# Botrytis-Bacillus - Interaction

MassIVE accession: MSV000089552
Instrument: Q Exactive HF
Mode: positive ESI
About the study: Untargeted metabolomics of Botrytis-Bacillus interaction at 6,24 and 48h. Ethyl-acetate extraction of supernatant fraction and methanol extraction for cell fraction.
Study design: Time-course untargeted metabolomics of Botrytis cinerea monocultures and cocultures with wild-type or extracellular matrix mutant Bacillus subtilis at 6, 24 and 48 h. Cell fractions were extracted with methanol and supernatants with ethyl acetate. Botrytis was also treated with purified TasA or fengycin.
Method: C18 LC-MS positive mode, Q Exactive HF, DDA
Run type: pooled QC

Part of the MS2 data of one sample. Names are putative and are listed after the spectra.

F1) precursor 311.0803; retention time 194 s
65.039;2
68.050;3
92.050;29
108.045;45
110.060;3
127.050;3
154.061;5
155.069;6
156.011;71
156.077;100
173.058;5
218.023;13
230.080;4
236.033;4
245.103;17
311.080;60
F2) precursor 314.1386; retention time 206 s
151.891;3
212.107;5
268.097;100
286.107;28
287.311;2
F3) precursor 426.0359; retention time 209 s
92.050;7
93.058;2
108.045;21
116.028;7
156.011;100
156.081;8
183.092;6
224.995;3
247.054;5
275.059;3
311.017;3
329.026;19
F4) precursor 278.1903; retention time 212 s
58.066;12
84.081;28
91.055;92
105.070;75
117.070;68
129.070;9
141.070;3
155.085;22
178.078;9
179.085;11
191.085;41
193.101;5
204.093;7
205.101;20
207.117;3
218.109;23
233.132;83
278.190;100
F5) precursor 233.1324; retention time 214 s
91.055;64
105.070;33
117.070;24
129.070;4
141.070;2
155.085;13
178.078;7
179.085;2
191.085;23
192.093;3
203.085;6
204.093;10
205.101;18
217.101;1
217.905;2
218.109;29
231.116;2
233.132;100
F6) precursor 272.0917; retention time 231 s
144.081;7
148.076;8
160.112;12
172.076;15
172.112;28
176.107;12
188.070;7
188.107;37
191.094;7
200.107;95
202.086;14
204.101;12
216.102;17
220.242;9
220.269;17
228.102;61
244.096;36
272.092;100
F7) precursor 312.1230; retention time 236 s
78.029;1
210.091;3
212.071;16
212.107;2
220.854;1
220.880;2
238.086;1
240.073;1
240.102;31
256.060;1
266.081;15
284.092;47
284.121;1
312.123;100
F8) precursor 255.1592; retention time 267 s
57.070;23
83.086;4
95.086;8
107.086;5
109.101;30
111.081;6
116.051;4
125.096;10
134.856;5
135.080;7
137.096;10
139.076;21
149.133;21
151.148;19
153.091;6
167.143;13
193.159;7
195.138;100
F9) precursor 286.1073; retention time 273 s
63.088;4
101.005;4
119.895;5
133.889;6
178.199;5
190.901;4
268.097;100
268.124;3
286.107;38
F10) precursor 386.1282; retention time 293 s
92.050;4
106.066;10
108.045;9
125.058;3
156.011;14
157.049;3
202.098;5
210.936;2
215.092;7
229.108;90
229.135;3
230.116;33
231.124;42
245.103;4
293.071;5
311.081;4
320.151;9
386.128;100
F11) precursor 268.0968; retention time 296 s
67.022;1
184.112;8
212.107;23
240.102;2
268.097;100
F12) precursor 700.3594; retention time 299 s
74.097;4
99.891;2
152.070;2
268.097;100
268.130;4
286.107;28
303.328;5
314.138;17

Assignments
F1 (311.0803): C12H14N4O4S, seen as [M+H]+. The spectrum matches Sulfadimethoxine, COc1cc(NS(=O)(=O)c2ccc(N)cc2)nc(OC)n1 (MSI level 2). Ambiguous: Sulfadoxine (COc1ncnc(NS(=O)(=O)c2ccc(N)cc2)c1OC) fits too. Belongs to Benzenoids / Benzene and substituted derivatives.
F2 (314.1386): [M+H]+ of C18H19NO4: Coumarin 314, CCOC(=O)c1cc2cc3c4c(c2oc1=O)CCCN4CCC3, or an isomer much like it. Class: Coumarins and derivatives.
Structure candidates for C18H19NO4 [M+H]+, most likely first: Coumarin 314, CCOC(=O)c1cc2cc3c4c(c2oc1=O)CCCN4CCC3 (45%); other (55%)
F3 (426.0359): Ion C15H16N5O4S3+, likely [M+H]+ of C15H15N5O4S3; structure open. Class: Benzene and substituted derivatives. (p = 1.00).
Structure candidates for C15H15N5O4S3 [M+H]+, most likely first: Cc1nnc(NS(=O)(=O)c2ccc(NS(=O)(=O)c3ccc(N)cc3)cc2)s1 (in silico) (22%); other (78%)
F4 (278.1903): The ion is C20H24N+. Class: Dibenzocycloheptenes. (p = 1.00)
F5 (233.1324): The ion is C18H17+. (p = 1.00)
F6 (272.0917): The ion is C15H14NO4+. (p = 0.99)
F7 (312.1230): The ion is C18H18NO4+.
F8 (255.1592): Ion C14H23O4+, likely [M+H]+ of C14H22O4; structure open.
F9 (286.1073): Ion C16H16NO4+, likely [M+H]+ of C16H15NO4; structure open. (p = 0.95).
Structure candidates for C16H15NO4 [M+H]+, most likely first: Coumarin 343, O=C(O)c1cc2cc3c4c(c2oc1=O)CCCN4CCC3 (46%); other (54%)
F10 (386.1282): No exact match. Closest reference: Sulfapyrazole, Cc1cc(NS(=O)(=O)c2ccc(N)cc2)n(-c2ccccc2)n1 ([M+H]+ 329.1067), shifted by +57.0215 (+C2H3NO). So [M+H]+ of C18H19N5O3S. Treat the relationship as a lead only.
F11 (268.0968): The ion is C16H14NO3+. Class: Coumarins and derivatives.
Structure candidates, most likely first: Coumarin 343, O=C(O)c1cc2cc3c4c(c2oc1=O)CCCN4CCC3 as [M+H-H2O]+ (30%); Cc1cc(=O)oc2c1c(=O)n1c3c(cccc23)CCC1 as [M+H]+ (4%); other (66%)
F12 (700.3594): Not annotated.
